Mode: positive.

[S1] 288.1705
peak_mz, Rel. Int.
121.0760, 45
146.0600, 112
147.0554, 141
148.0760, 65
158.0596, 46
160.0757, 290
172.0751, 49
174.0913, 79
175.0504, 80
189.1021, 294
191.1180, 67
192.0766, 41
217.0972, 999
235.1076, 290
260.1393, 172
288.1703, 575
C16H22N3O2+; most likely C16H21N3O2 as [M+H]+. No structure assigned. Retention 3.6 min.
Candidates for C16H21N3O2 [M+H]+, with the chance of each: O=C(NC1CCC1)N1CC2CC(C1)c1cccc(=O)n1C2 (in silico): 17%; not listed: 83%
Fragment ions: 121.0760 C7H9N2+; 146.0600 C9H8NO+; 147.0554 C8H7N2O+; 148.0760 C9H10NO+; 158.0596 C10H8NO+; 160.0757 C10H10NO+; 172.0751 C11H10NO+; 174.0913 C11H12NO+; 175.0504 C9H7N2O2+; 189.1021 C11H13N2O+ loss of C5H9NO; 191.1180 C11H15N2O+ loss of C5H7NO; 192.0766 C9H10N3O2+ loss of C7H12; 217.0972 C12H13N2O2+ loss of C4H9N; 260.1393 C14H18N3O2+ loss of C2H4; 288.1703 precursor

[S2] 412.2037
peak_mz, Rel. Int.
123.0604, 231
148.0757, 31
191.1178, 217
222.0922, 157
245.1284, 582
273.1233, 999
[M+H]+ of C23H26FN3O3; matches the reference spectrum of c1(F)ccccc1CCNC(=O)CCC(=O)N1CC2CC(C1)c1cccc(=O)n1C2. Retention 3.7 min.
Fragment ions: 123.0604 C8H8F+ (*CCc1ccccc1F); 148.0757 C9H10NO+; 191.1178 C11H15N2O+ (*N1CC2CC(C1)c1cccc(=O)n1C2); 245.1284 C14H17N2O2+ (*CCC(=O)N1CC2CC(C1)c1cccc(=O)n1C2); 273.1233 C15H17N2O3+ (*C(=O)CCC(=O)N1CC2CC(C1)c1cccc(=O)n1C2)

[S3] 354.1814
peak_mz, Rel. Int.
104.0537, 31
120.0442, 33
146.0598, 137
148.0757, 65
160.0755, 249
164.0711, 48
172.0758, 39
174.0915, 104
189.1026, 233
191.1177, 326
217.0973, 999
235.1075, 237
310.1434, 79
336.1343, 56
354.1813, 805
C20H23N3O3, [M+H]+: CCOc1ccc(NC(=O)N2CC3CC(C2)c2cccc(=O)n2C3)cc1 or an isomer (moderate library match). Retention 3.9 min.
Fragment ions: 146.0598 C9H8NO+; 148.0757 C9H10NO+; 160.0755 C10H10NO+; 164.0711 C9H10NO2+; 172.0758 C11H10NO+; 174.0915 C11H12NO+; 189.1026 C11H13N2O+; 191.1177 C11H15N2O+; 217.0973 C12H13N2O2+; 235.1075 C12H15N2O3+; 354.1813 precursor

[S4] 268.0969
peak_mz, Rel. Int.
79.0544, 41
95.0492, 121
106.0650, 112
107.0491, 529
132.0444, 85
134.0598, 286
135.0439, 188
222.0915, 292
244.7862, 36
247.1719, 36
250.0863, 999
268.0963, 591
C16H14NO3+; most likely C16H13NO3 as [M+H]+. No structure assigned. Retention 3.5 min.
Fragment ions: 79.0544 C6H7+; 95.0492 C6H7O+; 106.0650 C7H8N+; 107.0491 C7H7O+; 132.0444 C8H6NO+; 134.0598 C8H8NO+; 135.0439 C8H7O2+; 222.0915 C15H12NO+ loss of CH2O2; 250.0863 C16H12NO2+ loss of H2O; 268.0963 precursor

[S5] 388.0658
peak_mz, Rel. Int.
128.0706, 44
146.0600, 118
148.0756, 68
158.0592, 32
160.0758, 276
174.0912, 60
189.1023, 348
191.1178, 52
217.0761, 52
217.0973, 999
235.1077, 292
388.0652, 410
C18H19BrN3O2+; most likely C18H18BrN3O2 as [M+H]+. No structure assigned. Class: Lupin alkaloids. Retention 3.9 min.
Candidates for C18H18BrN3O2 [M+H]+, with the chance of each: O=C(Nc1ccccc1Br)N1CC2CC(C1)c1cccc(=O)n1C2 (in silico): 9%; O=C(Nc1cccc(Br)c1)N1CC2CC(C1)c1cccc(=O)n1C2 (in silico): 7%; O=C(Nc1ccc(Br)cc1)N1CC2CC(C1)c1cccc(=O)n1C2: 6%; not listed: 78%
Fragment ions: 128.0706 C6H10NO2+; 146.0600 C9H8NO+; 148.0756 C9H10NO+; 160.0758 C10H10NO+; 174.0912 C11H12NO+; 189.1023 C11H13N2O+; 191.1178 C11H15N2O+; 217.0761 C15H9N2+; 217.0973 C12H13N2O2+; 388.0652 precursor

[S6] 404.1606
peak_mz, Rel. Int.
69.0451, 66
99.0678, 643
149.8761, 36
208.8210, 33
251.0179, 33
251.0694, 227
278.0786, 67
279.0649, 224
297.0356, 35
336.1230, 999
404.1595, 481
[M+H]+ of C23H21N3O4: O=C(COc1ccc2c(-c3ccccc3)cc(=O)oc2c1)NCCCn1ccnc1, or an isomer much like it. Retention 3.6 min.
Candidates for C23H21N3O4 [M+H]+, with the chance of each: O=C(COc1ccc2c(-c3ccccc3)cc(=O)oc2c1)NCCCn1ccnc1: 18%; O=C(COc1ccc2c(=O)c(-c3ccccc3)coc2c1)NCCCn1ccnc1: 5%; not listed: 77%
Fragment ions: 69.0451 C3H5N2+; 251.0694 C16H11O3+; 279.0649 C17H11O4+; 336.1230 C20H18NO4+ loss of C3H4N2; 404.1595 precursor

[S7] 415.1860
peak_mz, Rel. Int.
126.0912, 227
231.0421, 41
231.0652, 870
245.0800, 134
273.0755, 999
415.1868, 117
C22H27N2O6+; most likely C22H26N2O6 as [M+H]+. No structure assigned. Retention 3.6 min.
Fragment ions: 126.0912 C7H12NO+; 231.0652 C13H11O4+; 245.0800 C14H13O4+; 273.0755 C15H13O5+; 415.1868 precursor

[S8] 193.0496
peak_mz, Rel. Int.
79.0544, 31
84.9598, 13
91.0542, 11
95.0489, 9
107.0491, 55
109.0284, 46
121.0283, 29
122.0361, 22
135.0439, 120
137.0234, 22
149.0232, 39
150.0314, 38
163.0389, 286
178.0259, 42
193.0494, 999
The ion is C10H9O4+. Retention 3.9 min.
Fragment ions: 79.0544 C6H7+; 107.0491 C7H7O+ loss of C3H2O3; 109.0284 C6H5O2+ loss of C4H4O2; 121.0283 C7H5O2+ loss of C3H4O2; 135.0439 C8H7O2+ loss of C2H2O2; 137.0234 C7H5O3+ loss of C3H4O; 149.0232 C8H5O3+ loss of C2H4O; 150.0314 C8H6O3+•; 163.0389 C9H7O3+ loss of CH2O; 178.0259 C9H6O4+•; 193.0494 precursor

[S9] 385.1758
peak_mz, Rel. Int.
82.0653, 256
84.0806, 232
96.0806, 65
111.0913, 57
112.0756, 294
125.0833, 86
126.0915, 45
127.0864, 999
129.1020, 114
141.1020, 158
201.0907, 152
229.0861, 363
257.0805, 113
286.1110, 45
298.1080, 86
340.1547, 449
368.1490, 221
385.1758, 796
[M+H]+ of C21H24N2O5: NC(=O)C1CCN(C(=O)COc2ccc3c4c(c(=O)oc3c2)CCCC4)CC1, or an isomer much like it. Class: Coumarins and derivatives. Retention 3.7 min.
Candidates for C21H24N2O5 [M+H]+, with the chance of each: Cc1c(OCC(=O)N2CCC(C(N)=O)CC2)ccc2c3c(c(=O)oc12)CCC3: 21%; NC(=O)C1CCN(C(=O)COc2ccc3c4c(c(=O)oc3c2)CCCC4)CC1: 20%; not listed: 59%
Fragment ions: 82.0653 C5H8N+; 84.0806 C5H10N+; 96.0806 C6H10N+; 111.0913 C6H11N2+; 112.0756 C6H10NO+; 126.0915 C7H12NO+; 127.0864 C6H11N2O+; 129.1020 C6H13N2O+; 141.1020 C7H13N2O+; 201.0907 C13H13O2+; 229.0861 C14H13O3+; 257.0805 C15H13O4+; 298.1080 C17H16NO4+ loss of C4H9NO; 340.1547 C20H22NO4+ loss of CH3NO; 368.1490 C21H22NO5+ loss of NH3; 385.1758 precursor

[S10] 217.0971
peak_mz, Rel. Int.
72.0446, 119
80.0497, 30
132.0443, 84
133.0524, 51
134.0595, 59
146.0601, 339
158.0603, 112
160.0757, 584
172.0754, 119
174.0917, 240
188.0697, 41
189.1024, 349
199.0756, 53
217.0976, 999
The ion is C12H13N2O2+. May be an in-source fragment. Retention 3.6 min.
Fragment ions: 72.0446 C3H6NO+; 80.0497 C5H6N+; 132.0443 C8H6NO+ loss of C4H7NO; 134.0595 C8H8NO+ loss of C4H5NO; 146.0601 C9H8NO+ loss of C3H5NO; 158.0603 C10H8NO+ loss of C2H5NO; 160.0757 C10H10NO+ loss of C2H3NO; 172.0754 C11H10NO+ loss of CH3NO; 174.0917 C11H12NO+ loss of HNCO; 188.0697 C11H10NO2+ loss of CH3N; 189.1024 C11H13N2O+ loss of CO; 217.0976 precursor

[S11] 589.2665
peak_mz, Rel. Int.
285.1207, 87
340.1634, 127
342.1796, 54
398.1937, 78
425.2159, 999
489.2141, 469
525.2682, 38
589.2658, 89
Unassigned. Retention 4.0 min.

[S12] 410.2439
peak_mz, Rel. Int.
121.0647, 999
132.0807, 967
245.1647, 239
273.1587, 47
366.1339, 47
C24H32N3O3+; most likely C24H31N3O3 as [M+H]+. No structure assigned. Class: Carboxylic acids and derivatives. Retention 3.6 min.
Candidates for C24H31N3O3 [M+H]+, with the chance of each: COc1ccc(CNC(=O)C(CC(C)C)NC(=O)C2Cc3ccccc3CN2)cc1: 7%; CCC(C)C(NC(=O)C1Cc2ccccc2CN1)C(=O)NCc1ccc(OC)cc1: 3%; not listed: 90%
Fragment ions: 121.0647 C8H9O+; 132.0807 C9H10N+; 245.1647 C15H21N2O+; 273.1587 C16H21N2O2+

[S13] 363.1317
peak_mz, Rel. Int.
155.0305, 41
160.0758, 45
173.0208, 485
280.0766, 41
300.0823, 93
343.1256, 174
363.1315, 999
C19H17F3N2O2, [M+H]+, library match (level 2). SMILES O=C(c1cccc(C(F)(F)F)c1)N1CC2CC(C1)c1cccc(=O)n1C2. Retention 3.8 min.
Fragment ions: 173.0208 C8H4F3O+ (*C(=O)c1cccc(C(F)(F)F)c1); 300.0823 C17H12F2NO2+ loss of C2H6FN; 343.1256 C19H17F2N2O2+ loss of HF; 363.1315 precursor

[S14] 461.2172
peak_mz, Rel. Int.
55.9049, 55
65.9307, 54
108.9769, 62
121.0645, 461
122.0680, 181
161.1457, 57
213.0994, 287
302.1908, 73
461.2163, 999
No confident match or formula. Retention 4.0 min.

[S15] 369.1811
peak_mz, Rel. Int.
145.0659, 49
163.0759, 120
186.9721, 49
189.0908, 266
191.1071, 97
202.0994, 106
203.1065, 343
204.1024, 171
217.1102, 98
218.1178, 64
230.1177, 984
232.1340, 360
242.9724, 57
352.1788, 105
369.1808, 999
The ion is C21H25N2O4+. Retention 4.0 min.
Fragment ions: 163.0759 C10H11O2+; 189.0908 C12H13O2+; 191.1071 C12H15O2+; 202.0994 C13H14O2+•; 203.1065 C13H15O2+; 204.1024 C12H14NO2+; 218.1178 C13H16NO2+; 230.1177 C14H16NO2+; 232.1340 C14H18NO2+; 352.1788 C21H24N2O3+•; 369.1808 precursor

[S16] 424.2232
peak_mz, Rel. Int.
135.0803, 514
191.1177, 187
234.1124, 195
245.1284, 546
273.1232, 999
C24H30N3O4+; most likely C24H29N3O4 as [M+H]+. No structure assigned. Retention 3.9 min.
Candidates for C24H29N3O4 [M+H]+, with the chance of each: COc1ccccc1CCNC(=O)CCC(=O)N1CC2CC(C1)c1cccc(=O)n1C2: 19%; COc1ccc(CCNC(=O)CCC(=O)N2CC3CC(C2)c2cccc(=O)n2C3)cc1: 8%; not listed: 73%
Fragment ions: 135.0803 C9H11O+; 191.1177 C11H15N2O+; 234.1124 C13H16NO3+; 245.1284 C14H17N2O2+; 273.1232 C15H17N2O3+

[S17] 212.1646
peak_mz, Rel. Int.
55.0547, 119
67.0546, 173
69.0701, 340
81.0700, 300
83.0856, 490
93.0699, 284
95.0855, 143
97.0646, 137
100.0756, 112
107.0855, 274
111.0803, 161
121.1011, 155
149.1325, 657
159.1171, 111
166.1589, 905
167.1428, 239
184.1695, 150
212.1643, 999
Level 3: related to the [M+H-H2O]+ ion of Dodecanedioic acid, O=C(O)CCCCCCCCCCC(=O)O, with +HN -O (-0.9840 Da). (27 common, 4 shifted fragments) That gives C12H22NO2+. Probably O replaced by NH (such as acid to amide); the site is not known. The formula is firmer than the structure. Retention 3.9 min.
Fragment ions: 55.0547 C4H7+; 67.0546 C5H7+; 69.0701 C5H9+; 81.0700 C6H9+; 83.0856 C6H11+; 93.0699 C7H9+; 95.0855 C7H11+; 97.0646 C6H9O+; 107.0855 C8H11+; 111.0803 C7H11O+; 121.1011 C9H13+ loss of C3H9NO2; 149.1325 C11H17+ loss of CH5NO2; 159.1171 C12H15+ loss of 2 H2O + NH3; 166.1589 C11H20N+ loss of CH2O2; 167.1428 C11H19O+ loss of CH3NO; 212.1643 precursor

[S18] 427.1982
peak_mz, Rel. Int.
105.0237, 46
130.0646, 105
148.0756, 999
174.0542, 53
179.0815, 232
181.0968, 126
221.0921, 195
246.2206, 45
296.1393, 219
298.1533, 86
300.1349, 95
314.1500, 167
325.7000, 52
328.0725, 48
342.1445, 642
Not annotated. Retention 3.8 min.

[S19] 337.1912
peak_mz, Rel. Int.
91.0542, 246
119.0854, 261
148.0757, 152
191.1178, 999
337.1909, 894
The ion is C21H25N2O2+. Retention 3.8 min.
Fragment ions: 91.0542 C7H7+; 119.0854 C9H11+; 148.0757 C9H10NO+; 191.1178 C11H15N2O+; 337.1909 precursor

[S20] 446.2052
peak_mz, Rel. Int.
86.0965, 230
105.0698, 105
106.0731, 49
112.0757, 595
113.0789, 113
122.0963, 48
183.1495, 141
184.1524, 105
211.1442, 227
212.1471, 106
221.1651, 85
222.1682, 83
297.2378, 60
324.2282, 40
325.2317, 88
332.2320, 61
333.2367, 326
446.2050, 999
C24H29N3NaO4+; most likely C24H29N3O4 as [M+Na]+. No structure assigned. Another ion of the same compound would help confirm this. Retention 3.9 min.
Fragment ions: 86.0965 C5H12N+; 105.0698 C8H9+; 112.0757 C6H10NO+; 122.0963 C8H12N+; 183.1495 C10H19N2O+; 211.1442 C11H19N2O2+; 221.1651 C13H21N2O+; 446.2050 precursor

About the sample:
Mass spectrometer: Q Exactive
Preparation in this study: Natural product library mixture, with and without UV exposure, analysed by LC-MS on a Q Exactive.
Material: natural products mixture
Treatment: UV light exposure
Dataset: NIH Natural products mixture exposed to UV light
Accession: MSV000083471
